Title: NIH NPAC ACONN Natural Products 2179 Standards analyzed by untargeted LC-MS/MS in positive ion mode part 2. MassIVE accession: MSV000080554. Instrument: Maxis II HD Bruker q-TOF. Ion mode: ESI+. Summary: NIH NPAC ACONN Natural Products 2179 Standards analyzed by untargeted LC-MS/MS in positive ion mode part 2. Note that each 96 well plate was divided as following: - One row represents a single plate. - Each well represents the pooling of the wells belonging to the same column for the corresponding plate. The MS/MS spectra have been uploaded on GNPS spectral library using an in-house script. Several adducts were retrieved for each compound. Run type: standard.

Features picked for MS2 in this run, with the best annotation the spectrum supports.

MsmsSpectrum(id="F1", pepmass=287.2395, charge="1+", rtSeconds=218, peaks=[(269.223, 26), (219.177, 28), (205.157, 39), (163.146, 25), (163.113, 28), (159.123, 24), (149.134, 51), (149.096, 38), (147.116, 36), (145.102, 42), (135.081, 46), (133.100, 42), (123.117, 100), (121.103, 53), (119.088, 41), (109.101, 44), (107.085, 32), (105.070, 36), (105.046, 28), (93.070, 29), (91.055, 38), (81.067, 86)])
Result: The ion is C20H31O+. Class: Prenol lipids.
Annotated peaks: m/z 91.055 C7H7+; m/z 93.070 C7H9+; m/z 105.070 C8H9+; m/z 107.085 C8H11+; m/z 109.101 C8H13+; m/z 121.103 C9H13+; m/z 123.117 C9H15+; m/z 133.100 C10H13+; m/z 135.081 C9H11O+; m/z 145.102 C11H13+; m/z 147.116 C11H15+; m/z 149.096 C10H13O+; m/z 149.134 C11H17+; m/z 163.113 C11H15O+; m/z 205.157 C14H21O+ (loss of C6H10); m/z 219.177 C15H23O+ (loss of C5H8)

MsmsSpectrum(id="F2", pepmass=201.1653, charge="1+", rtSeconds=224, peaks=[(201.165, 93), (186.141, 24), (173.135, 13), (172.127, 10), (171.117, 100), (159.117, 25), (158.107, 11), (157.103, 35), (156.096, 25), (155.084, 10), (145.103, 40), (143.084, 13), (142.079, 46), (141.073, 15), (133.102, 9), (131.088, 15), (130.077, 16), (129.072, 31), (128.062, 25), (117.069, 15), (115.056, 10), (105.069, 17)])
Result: The ion is C15H21+.
Annotated peaks: m/z 105.069 C8H9+ (loss of C7H12); m/z 115.056 C9H7+ (loss of C6H14); m/z 117.069 C9H9+ (loss of C6H12); m/z 129.072 C10H9+ (loss of C5H12); m/z 133.102 C10H13+ (loss of C5H8); m/z 145.103 C11H13+ (loss of C4H8); m/z 157.103 C12H13+ (loss of C3H8); m/z 159.117 C12H15+ (loss of C3H6); m/z 171.117 C13H15+ (loss of C2H6); m/z 173.135 C13H17+ (loss of C2H4); m/z 201.165 precursor

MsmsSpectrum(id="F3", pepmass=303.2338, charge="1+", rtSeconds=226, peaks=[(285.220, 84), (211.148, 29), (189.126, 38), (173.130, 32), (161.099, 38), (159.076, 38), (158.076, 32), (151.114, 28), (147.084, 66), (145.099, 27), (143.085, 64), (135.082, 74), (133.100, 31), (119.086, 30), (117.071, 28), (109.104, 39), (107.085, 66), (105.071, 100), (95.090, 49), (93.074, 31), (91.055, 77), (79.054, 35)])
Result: The ion is C20H31O2+.
Annotated peaks: m/z 79.054 C6H7+; m/z 91.055 C7H7+; m/z 105.071 C8H9+; m/z 107.085 C8H11+; m/z 117.071 C9H9+; m/z 119.086 C9H11+; m/z 133.100 C10H13+; m/z 135.082 C9H11O+; m/z 143.085 C11H11+; m/z 189.126 C13H17O+; m/z 285.220 C20H29O+ (loss of H2O)

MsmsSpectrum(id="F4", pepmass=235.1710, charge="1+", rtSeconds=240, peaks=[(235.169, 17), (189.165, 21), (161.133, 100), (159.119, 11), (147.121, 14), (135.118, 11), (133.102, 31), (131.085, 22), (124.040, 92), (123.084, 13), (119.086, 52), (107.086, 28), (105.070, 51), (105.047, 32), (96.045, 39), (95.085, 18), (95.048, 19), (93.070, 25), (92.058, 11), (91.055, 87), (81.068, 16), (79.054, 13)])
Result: The ion is C15H23O2+. Class: Prenol lipids.
Possible structures (probability): 0.07 Polygodial, CC1(C)CCCC2(C)C(C=O)C(C=O)=CCC12 as [M+H]+; 0.06 CC(=CCCC1(C)C2CC3C(C2)C31C)C(=O)O as [M+H]+; 0.04 CC(=CCCC1(C)C2CCC(C2)C1(C)O)C(=O)O as [M+H-H2O]+; 0.83 something else
Annotated peaks: m/z 79.054 C6H7+; m/z 91.055 C7H7+; m/z 93.070 C7H9+; m/z 95.048 C6H7O+; m/z 95.085 C7H11+; m/z 105.070 C8H9+; m/z 107.086 C8H11+; m/z 119.086 C9H11+; m/z 131.085 C10H11+; m/z 133.102 C10H13+; m/z 135.118 C10H15+; m/z 161.133 C12H17+ (loss of C3H6O2); m/z 189.165 C14H21+ (loss of CH2O2); m/z 235.169 precursor

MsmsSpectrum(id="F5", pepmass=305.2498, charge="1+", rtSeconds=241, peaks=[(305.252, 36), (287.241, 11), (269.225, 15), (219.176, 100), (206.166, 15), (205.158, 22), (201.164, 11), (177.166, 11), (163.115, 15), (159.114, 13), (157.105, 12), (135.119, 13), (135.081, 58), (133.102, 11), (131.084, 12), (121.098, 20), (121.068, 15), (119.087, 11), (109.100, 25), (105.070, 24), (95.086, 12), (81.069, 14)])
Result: The ion is C20H33O2+.
Possible structures for C20H32O2 [M+H]+ (probability): 0.18 13-Hydroxy-7,14-labdadien-6-one, C=CC(C)(O)CCC1C(C)=CC(=O)C2C(C)(C)CCCC12C; 0.13 C=CC(C)(O)CCC1=C(C)CC(=O)C2C(C)(C)CCCC12C; 0.69 something else
Annotated peaks: m/z 81.069 C6H9+; m/z 95.086 C7H11+; m/z 105.070 C8H9+; m/z 109.100 C8H13+; m/z 119.087 C9H11+; m/z 133.102 C10H13+; m/z 135.081 C9H11O+; m/z 177.166 C13H21+; m/z 201.164 C15H21+; m/z 205.158 C14H21O+; m/z 219.176 C15H23O+ (loss of C5H10O); m/z 269.225 C20H29+ (loss of 2 H2O); m/z 305.252 precursor

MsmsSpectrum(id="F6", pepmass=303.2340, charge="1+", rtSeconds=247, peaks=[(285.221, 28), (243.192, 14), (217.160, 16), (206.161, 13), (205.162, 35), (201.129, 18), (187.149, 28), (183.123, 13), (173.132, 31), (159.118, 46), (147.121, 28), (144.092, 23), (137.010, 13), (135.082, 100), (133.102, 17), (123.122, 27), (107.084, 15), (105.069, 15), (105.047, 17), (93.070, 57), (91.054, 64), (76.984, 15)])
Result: The ion is C20H31O2+.
Annotated peaks: m/z 91.054 C7H7+; m/z 93.070 C7H9+; m/z 105.069 C8H9+; m/z 133.102 C10H13+; m/z 135.082 C9H11O+; m/z 159.118 C12H15+; m/z 173.132 C13H17+; m/z 187.149 C14H19+; m/z 201.129 C14H17O+; m/z 217.160 C15H21O+ (loss of C5H10O); m/z 285.221 C20H29O+ (loss of H2O)
